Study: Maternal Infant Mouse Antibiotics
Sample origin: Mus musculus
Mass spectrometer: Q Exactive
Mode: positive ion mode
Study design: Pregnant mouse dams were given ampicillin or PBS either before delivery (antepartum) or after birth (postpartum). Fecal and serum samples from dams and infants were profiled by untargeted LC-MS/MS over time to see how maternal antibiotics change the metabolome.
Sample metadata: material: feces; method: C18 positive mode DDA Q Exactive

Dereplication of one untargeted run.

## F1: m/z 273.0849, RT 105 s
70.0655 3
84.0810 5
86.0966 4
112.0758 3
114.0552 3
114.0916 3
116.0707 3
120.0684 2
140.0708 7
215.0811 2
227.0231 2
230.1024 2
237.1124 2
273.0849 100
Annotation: Composition C12H14N2NaO4+; not identified further. Another ion of the same compound would help confirm this. Confidence 0.94.
Assigned peaks: 273.0849 C12H14N2NaO4+ precursor; 215.0811 C12H11N2O2+ loss of H3NaO2; 140.0708 C7H10NO2+ loss of C5H4NNaO2; 120.0684 C7H8N2+•; 116.0707 C5H10NO2+ loss of C7H4NNaO2; 114.0916 C6H12NO+ loss of C6H2NNaO3; 114.0552 C5H8NO2+ loss of C7H6NNaO2; 112.0758 C6H10NO+ loss of C6H4NNaO3; 84.0810 C5H10N+ loss of C7H4NNaO4; 70.0655 C4H8N+

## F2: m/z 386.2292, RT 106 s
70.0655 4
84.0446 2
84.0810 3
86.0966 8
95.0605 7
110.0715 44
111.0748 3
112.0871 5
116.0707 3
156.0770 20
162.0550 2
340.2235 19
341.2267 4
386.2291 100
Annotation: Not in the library, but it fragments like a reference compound (CCC(C)C(C)NC(Cc1cnc[nH]1)C(=O)O) offset by +146.0579 = +C6H10O4. (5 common, 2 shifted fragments) Ion C18H32N3O6+, neutral C18H31N3O6. Treat the relationship as a lead only.
Assigned peaks: 386.2291 C18H32N3O6+ precursor; 340.2235 C17H30N3O4+ loss of CH2O2; 156.0770 C6H10N3O2+; 112.0871 C5H10N3+; 110.0715 C5H8N3+; 95.0605 C5H7N2+

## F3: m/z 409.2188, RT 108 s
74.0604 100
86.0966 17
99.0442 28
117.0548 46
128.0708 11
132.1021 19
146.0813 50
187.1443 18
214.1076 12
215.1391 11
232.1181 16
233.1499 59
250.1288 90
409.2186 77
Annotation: Ion formula probably C17H33N2O9+. Confidence 0.50.
Assigned peaks: 409.2186 C17H33N2O9+ precursor; 250.1288 C10H20NO6+ loss of C7H13NO3; 233.1499 C10H21N2O4+ loss of C7H12O5; 232.1181 C10H18NO5+ loss of C7H15NO4; 215.1391 C10H19N2O3+ loss of C7H14O6; 214.1076 C10H16NO4+ loss of C7H17NO5; 187.1443 C9H19N2O2+; 146.0813 C6H12NO3+; 132.1021 C6H14NO2+; 128.0708 C6H10NO2+; 117.0548 C5H9O3+; 99.0442 C5H7O2+; 86.0966 C5H12N+; 74.0604 C3H8NO+

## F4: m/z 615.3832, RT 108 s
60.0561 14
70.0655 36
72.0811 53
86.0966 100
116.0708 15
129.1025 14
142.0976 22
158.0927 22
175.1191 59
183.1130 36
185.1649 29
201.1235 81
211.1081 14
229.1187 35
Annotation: Likely formula C27H50N8O8 ([M+H]+, ion C27H51N8O8+). Confidence 0.99.
Chance of each structure for C27H50N8O8 [M+H]+: CC(C)CC(NC(=O)C(NC(=O)C(N)CCC(=O)O)C(C)C)C(=O)NC(C(=O)NC(CCCNC(=N)N)C(=O)O)C(C)C (in silico), p=11%; not listed, p=89%
Assigned peaks: 229.1187 C10H17N2O4+; 211.1081 C10H15N2O3+; 201.1235 C9H17N2O3+; 185.1649 C10H21N2O+; 183.1130 C9H15N2O2+; 175.1191 C6H15N4O2+; 158.0927 C6H12N3O2+; 142.0976 C6H12N3O+; 129.1025 C6H13N2O+; 116.0708 C5H10NO2+; 86.0966 C5H12N+; 72.0811 C4H10N+; 70.0655 C4H8N+

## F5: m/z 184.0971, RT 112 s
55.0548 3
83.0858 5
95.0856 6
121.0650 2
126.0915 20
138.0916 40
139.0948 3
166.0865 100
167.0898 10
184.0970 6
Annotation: Composition C9H14NO3+; not identified further. Confidence 1.00.
Assigned peaks: 184.0970 C9H14NO3+ precursor; 166.0865 C9H12NO2+ loss of H2O; 138.0916 C8H12NO+ loss of CH2O2; 126.0915 C7H12NO+ loss of C2H2O2; 95.0856 C7H11+ loss of C2H3NO3; 83.0858 C6H11+ loss of C3H3NO3

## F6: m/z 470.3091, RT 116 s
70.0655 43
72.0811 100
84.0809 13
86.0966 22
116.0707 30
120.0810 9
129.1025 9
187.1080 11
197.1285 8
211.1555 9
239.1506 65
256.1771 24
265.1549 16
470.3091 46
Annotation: Likely formula C21H39N7O5 ([M+H]+, ion C21H40N7O5+). Likely class: Polypeptides. Confidence 0.95.
Chance of each structure for C21H39N7O5 [M+H]+: CC(C)C(N)C(=O)NC(CCCNC(=N)N)C(=O)NC(C(=O)N1CCCC1C(=O)O)C(C)C (in silico), p=15%; not listed, p=85%
Assigned peaks: 470.3091 C21H40N7O5+ precursor; 265.1549 C14H21N2O3+; 256.1771 C11H22N5O2+; 239.1506 C11H19N4O2+; 211.1555 C10H19N4O+; 197.1285 C10H17N2O2+; 187.1080 C8H15N2O3+; 129.1025 C6H13N2O+; 120.0810 C8H10N+; 116.0707 C5H10NO2+; 86.0966 C5H12N+; 84.0809 C5H10N+; 72.0811 C4H10N+; 70.0655 C4H8N+

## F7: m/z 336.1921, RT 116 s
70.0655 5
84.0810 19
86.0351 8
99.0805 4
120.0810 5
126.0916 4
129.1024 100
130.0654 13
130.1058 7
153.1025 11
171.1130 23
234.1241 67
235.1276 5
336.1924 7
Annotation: Likely formula C17H25N3O4 ([M+H]+, ion C17H26N3O4+). Confidence 0.91.
Chance of each structure for C17H25N3O4 [M+H]+: CC(=O)NC(Cc1ccccc1)C(=O)NC(CCCCN)C(=O)O, p=18%; CC(=O)NC(CCCCN)C(=O)NC(Cc1ccccc1)C(=O)O (in silico), p=17%; not listed, p=65%
Assigned peaks: 336.1924 C17H26N3O4+ precursor; 234.1241 C12H16N3O2+ loss of C5H10O2; 171.1130 C8H15N2O2+ loss of C9H11NO2; 153.1025 C8H13N2O+ loss of C9H13NO3; 130.0654 C9H8N+; 129.1024 C6H13N2O+; 126.0916 C7H12NO+; 120.0810 C8H10N+; 99.0805 C6H11O+; 84.0810 C5H10N+; 70.0655 C4H8N+

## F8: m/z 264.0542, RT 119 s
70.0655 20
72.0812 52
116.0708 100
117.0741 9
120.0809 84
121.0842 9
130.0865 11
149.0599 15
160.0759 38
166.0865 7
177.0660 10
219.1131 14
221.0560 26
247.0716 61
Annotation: Composition C9H14NO6S+; not identified further. Another ion of the same compound would help confirm this. Confidence 0.94.
Assigned peaks: 166.0865 C9H12NO2+ loss of H2O4S

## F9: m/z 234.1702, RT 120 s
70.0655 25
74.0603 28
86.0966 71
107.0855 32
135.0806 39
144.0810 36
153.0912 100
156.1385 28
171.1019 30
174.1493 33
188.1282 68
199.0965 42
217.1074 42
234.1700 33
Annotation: Composition C11H24NO4+; not identified further. Confidence 0.92.
Assigned peaks: 234.1700 C11H24NO4+ precursor; 188.1282 C9H18NO3+ loss of C2H6O; 174.1493 C9H20NO2+ loss of C2H4O2; 171.1019 C9H15O3+ loss of C2H9NO; 156.1385 C9H18NO+ loss of C2H6O3; 153.0912 C9H13O2+ loss of C2H11NO2; 135.0806 C9H11O+ loss of C2H13NO3; 107.0855 C8H11+ loss of C3H13NO4; 86.0966 C5H12N+ loss of C6H12O4; 74.0603 C3H8NO+ loss of C8H16O3; 70.0655 C4H8N+ loss of C7H16O4

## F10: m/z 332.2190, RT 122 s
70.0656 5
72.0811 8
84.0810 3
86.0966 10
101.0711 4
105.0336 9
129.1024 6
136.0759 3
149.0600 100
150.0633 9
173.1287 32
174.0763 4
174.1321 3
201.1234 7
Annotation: Likely formula C15H29N3O5 ([M+H]+, ion C15H30N3O5+). Confidence 0.97.
Chance of each structure for C15H29N3O5 [M+H]+: Thr-Val-Ile, CCC(C)C(NC(=O)C(NC(=O)C(N)C(C)O)C(C)C)C(=O)O, p=9%; Thr-Val-Leu, CC(C)CC(NC(=O)C(NC(=O)C(N)C(C)O)C(C)C)C(=O)O, p=4%; not listed, p=87%
Assigned peaks: 201.1234 C9H17N2O3+ loss of C6H13NO2; 174.0763 C7H12NO4+ loss of C8H18N2O; 173.1287 C8H17N2O2+ loss of C7H13NO3; 149.0600 C9H9O2+ loss of C6H21N3O3; 129.1024 C6H13N2O+; 105.0336 C7H5O+; 101.0711 C4H9N2O+; 86.0966 C5H12N+; 72.0811 C4H10N+; 70.0656 C4H8N+

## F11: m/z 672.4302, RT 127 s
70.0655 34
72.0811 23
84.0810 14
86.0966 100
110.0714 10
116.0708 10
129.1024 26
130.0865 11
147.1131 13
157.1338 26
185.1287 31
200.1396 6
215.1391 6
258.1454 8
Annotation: Likely formula C31H57N7O9 ([M+H]+, ion C31H58N7O9+). Likely class: Carboxylic acids and derivatives. Confidence 0.96.
Assigned peaks: 258.1454 C11H20N3O4+; 215.1391 C10H19N2O3+; 200.1396 C9H18N3O2+; 185.1287 C9H17N2O2+; 157.1338 C8H17N2O+; 147.1131 C6H15N2O2+; 130.0865 C6H12NO2+; 129.1024 C6H13N2O+; 116.0708 C5H10NO2+; 110.0714 C5H8N3+; 86.0966 C5H12N+; 84.0810 C5H10N+; 72.0811 C4H10N+; 70.0655 C4H8N+

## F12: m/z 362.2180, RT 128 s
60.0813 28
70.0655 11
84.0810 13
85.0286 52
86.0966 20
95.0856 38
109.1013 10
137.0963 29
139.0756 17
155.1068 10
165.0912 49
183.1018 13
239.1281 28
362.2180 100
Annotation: [M+H]+ of CAR 10:1;O3, C17H31NO7. Confidence 0.94.
Assigned peaks: 362.2180 C17H32NO7+ precursor; 183.1018 C10H15O3+ loss of C7H17NO4; 165.0912 C10H13O2+ loss of C7H19NO5; 155.1068 C9H15O2+; 139.0756 C8H11O2+; 137.0963 C9H13O+; 109.1013 C8H13+; 95.0856 C7H11+; 86.0966 C5H12N+; 85.0286 C4H5O2+; 84.0810 C5H10N+; 70.0655 C4H8N+; 60.0813 C3H10N+

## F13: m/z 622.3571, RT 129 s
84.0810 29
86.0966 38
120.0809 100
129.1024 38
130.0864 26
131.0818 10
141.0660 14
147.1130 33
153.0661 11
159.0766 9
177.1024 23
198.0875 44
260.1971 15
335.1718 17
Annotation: Likely formula C29H47N7O8 ([M+H]+, ion C29H48N7O8+). Likely class: Polypeptides. Confidence 0.97.
Chance of each structure for C29H47N7O8 [M+H]+: CC(C)CC(NC(=O)C(Cc1ccccc1)NC(=O)CNC(=O)C(CO)NC(=O)C(C)N)C(=O)NC(CCCCN)C(=O)O (in silico), p=11%; not listed, p=89%
Assigned peaks: 335.1718 C16H23N4O4+; 260.1971 C12H26N3O3+; 198.0875 C8H12N3O3+; 177.1024 C10H13N2O+; 159.0766 C6H11N2O3+; 153.0661 C7H9N2O2+; 147.1130 C6H15N2O2+; 141.0660 C6H9N2O2+; 131.0818 C5H11N2O2+; 130.0864 C6H12NO2+; 129.1024 C6H13N2O+; 120.0809 C8H10N+; 86.0966 C5H12N+; 84.0810 C5H10N+

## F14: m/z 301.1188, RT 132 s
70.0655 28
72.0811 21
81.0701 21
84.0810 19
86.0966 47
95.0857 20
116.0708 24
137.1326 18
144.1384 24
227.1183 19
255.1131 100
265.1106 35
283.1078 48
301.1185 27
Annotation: Ion formula probably C16H17N2O4+. Confidence 0.87.
Assigned peaks: 301.1185 C16H17N2O4+ precursor; 283.1078 C16H15N2O3+ loss of H2O; 255.1131 C15H15N2O2+ loss of CH2O2; 227.1183 C14H15N2O+ loss of C2H2O3; 116.0708 C5H10NO2+ loss of C11H7NO2; 95.0857 C7H11+; 84.0810 C5H10N+; 81.0701 C6H9+; 72.0811 C4H10N+; 70.0655 C4H8N+

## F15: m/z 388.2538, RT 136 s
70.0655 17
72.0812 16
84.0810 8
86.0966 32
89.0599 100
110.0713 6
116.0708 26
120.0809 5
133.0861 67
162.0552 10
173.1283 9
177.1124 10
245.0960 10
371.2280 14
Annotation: Composition C16H38NO9+; not identified further. Confidence 0.99.
Assigned peaks: 371.2280 C16H35O9+ loss of NH3; 177.1124 C8H17O4+; 162.0552 C9H8NO2+; 89.0599 C4H9O2+

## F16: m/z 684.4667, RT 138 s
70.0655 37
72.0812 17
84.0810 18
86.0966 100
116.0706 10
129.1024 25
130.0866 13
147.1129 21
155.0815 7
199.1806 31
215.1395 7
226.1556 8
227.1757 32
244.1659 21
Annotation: Likely formula C33H61N7O8 ([M+H]+, ion C33H62N7O8+). Confidence 0.93.
Assigned peaks: 244.1659 C11H22N3O3+; 227.1757 C12H23N2O2+; 226.1556 C11H20N3O2+; 215.1395 C10H19N2O3+; 199.1806 C11H23N2O+; 155.0815 C7H11N2O2+; 147.1129 C6H15N2O2+; 130.0866 C6H12NO2+; 129.1024 C6H13N2O+; 116.0706 C5H10NO2+; 86.0966 C5H12N+; 84.0810 C5H10N+; 72.0812 C4H10N+; 70.0655 C4H8N+

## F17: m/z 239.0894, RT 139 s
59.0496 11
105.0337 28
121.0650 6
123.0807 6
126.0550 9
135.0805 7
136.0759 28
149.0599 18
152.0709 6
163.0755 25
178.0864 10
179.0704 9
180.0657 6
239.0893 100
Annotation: Composition C10H16NaO5+; not identified further. Another ion of the same compound would help confirm this. Confidence 0.93.
Assigned peaks: 239.0893 C10H16NaO5+ precursor; 179.0704 C10H11O3+ loss of H5NaO2; 163.0755 C10H11O2+ loss of H5NaO3; 149.0599 C9H9O2+ loss of CH7NaO3; 135.0805 C9H11O+ loss of CH5NaO4; 123.0807 C8H11O+ loss of C2H5NaO4; 121.0650 C8H9O+ loss of C2H7NaO4; 105.0337 C7H5O+ loss of C3H11NaO4; 59.0496 C3H7O+ loss of C7H9NaO4

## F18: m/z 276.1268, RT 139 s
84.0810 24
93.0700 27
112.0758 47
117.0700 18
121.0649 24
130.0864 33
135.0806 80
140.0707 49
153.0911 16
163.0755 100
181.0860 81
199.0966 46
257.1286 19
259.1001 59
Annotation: Composition C12H22NO4S+; not identified further. Confidence 0.99.
Assigned peaks: 259.1001 C12H19O4S+ loss of NH3; 199.0966 C10H15O4+ loss of C2H7NS; 181.0860 C10H13O3+ loss of C2H9NOS; 163.0755 C10H11O2+ loss of C2H11NO2S; 153.0911 C9H13O2+ loss of C3H9NO2S; 135.0806 C9H11O+ loss of C3H11NO3S; 121.0649 C8H9O+ loss of C4H13NO3S; 117.0700 C9H9+ loss of C3H13NO4S; 93.0700 C7H9+ loss of C5H13NO4S

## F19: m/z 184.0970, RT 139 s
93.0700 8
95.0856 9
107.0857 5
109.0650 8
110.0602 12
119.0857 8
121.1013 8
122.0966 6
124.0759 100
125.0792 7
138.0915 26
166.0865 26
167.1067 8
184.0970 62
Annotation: Likely formula C9H13NO3 ([M+H]+, ion C9H14NO3+). Confidence 0.88.
Chance of each structure for C9H13NO3 [M+H]+: CC1(C)OC(=O)C2C(=O)NCCC21, p=7%; O=C(O)CC12CCCN1C(=O)CC2 (in silico), p=4%; not listed, p=89%
Assigned peaks: 184.0970 C9H14NO3+ precursor; 166.0865 C9H12NO2+ loss of H2O; 138.0915 C8H12NO+ loss of CH2O2; 124.0759 C7H10NO+ loss of C2H4O2; 122.0966 C8H12N+ loss of CH2O3; 110.0602 C6H8NO+ loss of C3H6O2; 109.0650 C7H9O+ loss of C2H5NO2; 107.0857 C8H11+ loss of CH3NO3; 95.0856 C7H11+ loss of C2H3NO3; 93.0700 C7H9+ loss of C2H5NO3

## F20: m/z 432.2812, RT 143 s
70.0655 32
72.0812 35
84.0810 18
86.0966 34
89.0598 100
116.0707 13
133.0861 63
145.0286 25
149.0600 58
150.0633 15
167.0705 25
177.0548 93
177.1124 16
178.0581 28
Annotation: Composition C18H42NO10+; not identified further. Likely class: Organooxygen compounds. Confidence 0.92.
Assigned peaks: 177.1124 C8H17O4+; 177.0548 C10H9O3+; 167.0705 C9H11O3+; 149.0600 C9H9O2+; 145.0286 C9H5O2+; 89.0598 C4H9O2+

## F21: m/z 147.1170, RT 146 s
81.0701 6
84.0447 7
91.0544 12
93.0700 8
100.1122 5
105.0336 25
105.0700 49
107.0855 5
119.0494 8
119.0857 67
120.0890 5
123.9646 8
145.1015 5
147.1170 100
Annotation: Composition C11H15+; not identified further. May be an in-source fragment. Confidence 0.99.
Assigned peaks: 147.1170 C11H15+ precursor; 119.0857 C9H11+ loss of C2H4; 107.0855 C8H11+ loss of C3H4; 105.0700 C8H9+ loss of C3H6; 93.0700 C7H9+ loss of C4H6; 91.0544 C7H7+ loss of C4H8; 81.0701 C6H9+ loss of C5H6

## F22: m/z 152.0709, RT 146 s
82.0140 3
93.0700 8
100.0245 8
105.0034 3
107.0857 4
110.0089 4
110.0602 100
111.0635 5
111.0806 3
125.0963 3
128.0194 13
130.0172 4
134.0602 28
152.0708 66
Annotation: Likely formula C8H9NO2 ([M+H]+, ion C8H10NO2+). Confidence 0.97.
Chance of each structure for C8H9NO2 [M+H]+: Acetaminophen, CC(=O)Nc1ccc(O)cc1, p=15%; 2-Acetamidophenol, CC(=O)Nc1ccccc1O, p=7%; 1-(2-amino-3-hydroxyphenyl)ethanone, CC(=O)c1cccc(O)c1N, p=6%; 1-(2-Amino-5-hydroxyphenyl)ethanone, CC(=O)c1cc(O)ccc1N, p=4%; 1-(5-amino-2-hydroxyphenyl)ethanone, CC(=O)c1cc(N)ccc1O, p=4%; not listed, p=64%
Assigned peaks: 152.0708 C8H10NO2+ precursor; 134.0602 C8H8NO+ loss of H2O; 110.0602 C6H8NO+ loss of C2H2O; 93.0700 C7H9+ loss of CHNO2

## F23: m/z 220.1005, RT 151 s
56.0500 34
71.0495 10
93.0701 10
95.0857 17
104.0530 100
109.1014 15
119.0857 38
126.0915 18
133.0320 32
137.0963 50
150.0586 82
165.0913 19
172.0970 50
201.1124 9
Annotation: Likely formula C9H17NO3S ([M+H]+, ion C9H18NO3S+). Confidence 0.96.
Chance of each structure for C9H17NO3S [M+H]+: Met-C4:0, CCCC(=O)NC(CCSC)C(=O)O, p=10%; not listed, p=90%
Assigned peaks: 172.0970 C8H14NO3+ loss of CH4S; 150.0586 C5H12NO2S+ loss of C4H6O; 137.0963 C9H13O+ loss of H5NO2S; 133.0320 C5H9O2S+ loss of C4H9NO; 126.0915 C7H12NO+ loss of C2H6O2S; 119.0857 C9H11+ loss of H7NO3S; 109.1014 C8H13+ loss of CH5NO3S; 104.0530 C4H10NS+ loss of C5H8O3; 95.0857 C7H11+ loss of C2H7NO3S; 93.0701 C7H9+ loss of C2H9NO3S; 71.0495 C4H7O+ loss of C5H11NO2S; 56.0500 C3H6N+ loss of C6H12O3S

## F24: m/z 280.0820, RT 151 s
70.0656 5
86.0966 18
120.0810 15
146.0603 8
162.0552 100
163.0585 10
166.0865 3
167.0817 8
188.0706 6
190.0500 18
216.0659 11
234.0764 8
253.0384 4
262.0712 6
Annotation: Likely formula C13H13NO6 ([M+H]+, ion C13H14NO6+). Confidence 0.96.
Assigned peaks: 262.0712 C13H12NO5+ loss of H2O; 234.0764 C12H12NO4+ loss of CH2O2; 216.0659 C12H10NO3+ loss of CH2O2 + H2O; 190.0500 C10H8NO3+ loss of C3H6O3; 188.0706 C11H10NO2+ loss of C2H4O4; 162.0552 C9H8NO2+ loss of C4H6O4; 146.0603 C9H8NO+ loss of C4H6O5; 120.0810 C8H10N+ loss of C5H4O6; 70.0656 C4H8N+

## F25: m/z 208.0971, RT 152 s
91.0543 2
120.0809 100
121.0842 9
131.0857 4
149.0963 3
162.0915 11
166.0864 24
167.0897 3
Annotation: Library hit: N-acetylphenylalanine; C11H13NO3; [M+H]+; CC(=O)NC(Cc1ccccc1)C(=O)O.
Assigned peaks: 166.0864 C9H12NO2+ loss of C2H2O; 162.0915 C10H12NO+ loss of CH2O2; 120.0809 C8H10N+ phenylalanine immonium

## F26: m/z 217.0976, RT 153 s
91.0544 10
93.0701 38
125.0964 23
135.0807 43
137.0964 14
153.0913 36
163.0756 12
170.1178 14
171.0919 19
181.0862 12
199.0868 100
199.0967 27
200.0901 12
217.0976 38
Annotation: Ion formula probably C12H13N2O2+. Confidence 0.87.
Assigned peaks: 217.0976 C12H13N2O2+ precursor; 199.0868 C12H11N2O+ loss of H2O; 171.0919 C11H11N2+ loss of CH2O2; 163.0756 C10H11O2+ loss of C2H2N2; 135.0807 C9H11O+ loss of C3H2N2O; 93.0701 C7H9+ loss of C5H4N2O2; 91.0544 C7H7+ loss of C5H6N2O2

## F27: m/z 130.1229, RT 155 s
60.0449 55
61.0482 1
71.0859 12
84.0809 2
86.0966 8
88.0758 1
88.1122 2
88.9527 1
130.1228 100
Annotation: Likely formula C7H15NO ([M+H]+, ion C7H16NO+). Confidence 0.95.
Chance of each structure for C7H15NO [M+H]+: N-pentylacetamide, CCCCCNC(C)=O, p=7%; N-(3-Methylbutyl)acetamide, CC(=O)NCCC(C)C, p=4%; not listed, p=89%
Assigned peaks: 130.1228 C7H16NO+ precursor; 88.1122 C5H14N+ loss of C2H2O; 86.0966 C5H12N+ loss of C2H4O; 71.0859 C5H11+ loss of C2H5NO; 60.0449 C2H6NO+ loss of C5H10

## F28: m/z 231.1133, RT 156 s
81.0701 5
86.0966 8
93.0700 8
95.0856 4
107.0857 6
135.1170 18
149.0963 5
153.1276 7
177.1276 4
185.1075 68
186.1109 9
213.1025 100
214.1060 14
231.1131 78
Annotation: Likely formula C13H14N2O2 ([M+H]+, ion C13H15N2O2+). Confidence 0.92.
Assigned peaks: 231.1131 C13H15N2O2+ precursor; 213.1025 C13H13N2O+ loss of H2O; 185.1075 C12H13N2+ loss of CH2O2; 149.0963 C10H13O+ loss of C3H2N2O; 107.0857 C8H11+ loss of C5H4N2O2; 95.0856 C7H11+ loss of C6H4N2O2; 93.0700 C7H9+ loss of C6H6N2O2; 81.0701 C6H9+ loss of C7H6N2O2

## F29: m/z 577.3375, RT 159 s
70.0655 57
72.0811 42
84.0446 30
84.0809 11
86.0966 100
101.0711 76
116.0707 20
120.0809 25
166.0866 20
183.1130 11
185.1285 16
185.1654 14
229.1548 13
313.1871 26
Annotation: Likely formula C28H44N6O7 ([M+H]+, ion C28H45N6O7+). Likely class: Carboxylic acids and derivatives. Confidence 0.95.
Chance of each structure for C28H44N6O7 [M+H]+: CCC(C)C(N)C(=O)NC(C)C(=O)NC(CCC(N)=O)C(=O)NC(C(=O)NC(Cc1ccccc1)C(=O)O)C(C)C (in silico), p=20%; not listed, p=80%
Assigned peaks: 313.1871 C14H25N4O4+; 229.1548 C11H21N2O3+; 185.1654 C10H21N2O+; 185.1285 C9H17N2O2+; 183.1130 C9H15N2O2+; 166.0866 C9H12NO2+; 120.0809 C8H10N+; 116.0707 C5H10NO2+; 101.0711 C4H9N2O+; 86.0966 C5H12N+; 84.0809 C5H10N+; 84.0446 C4H6NO+; 72.0811 C4H10N+; 70.0655 C4H8N+

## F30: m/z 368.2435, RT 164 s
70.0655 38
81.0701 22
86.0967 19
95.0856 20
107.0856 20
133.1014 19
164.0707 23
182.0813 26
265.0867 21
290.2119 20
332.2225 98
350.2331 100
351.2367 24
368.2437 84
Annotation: Composition C20H34NO5+; not identified further. Confidence 1.00.
Assigned peaks: 368.2437 C20H34NO5+ precursor; 350.2331 C20H32NO4+ loss of H2O; 332.2225 C20H30NO3+ loss of 2 H2O; 290.2119 C18H28NO2+ loss of C2H6O3; 182.0813 C9H12NO3+ loss of C11H22O2; 164.0707 C9H10NO2+; 107.0856 C8H11+; 95.0856 C7H11+; 86.0967 C5H12N+; 81.0701 C6H9+; 70.0655 C4H8N+
